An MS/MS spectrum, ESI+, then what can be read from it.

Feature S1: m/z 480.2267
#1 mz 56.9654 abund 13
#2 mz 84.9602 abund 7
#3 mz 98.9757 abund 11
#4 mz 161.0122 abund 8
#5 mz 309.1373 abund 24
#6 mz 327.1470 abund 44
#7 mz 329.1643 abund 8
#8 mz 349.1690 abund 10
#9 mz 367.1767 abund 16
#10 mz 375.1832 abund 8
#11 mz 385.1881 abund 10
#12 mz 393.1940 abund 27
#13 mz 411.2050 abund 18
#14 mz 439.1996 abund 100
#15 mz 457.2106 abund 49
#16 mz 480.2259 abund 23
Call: Unknown. It comes off at 4.4 min.

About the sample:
Instrument: Q Exactive Plus
State: CA
Material: backyard soil
Extract: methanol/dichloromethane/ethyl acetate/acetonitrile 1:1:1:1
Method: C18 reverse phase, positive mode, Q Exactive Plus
Setting: city: Ladera Ranch
Title: Universtiy of Oklahoma USA soils 2019
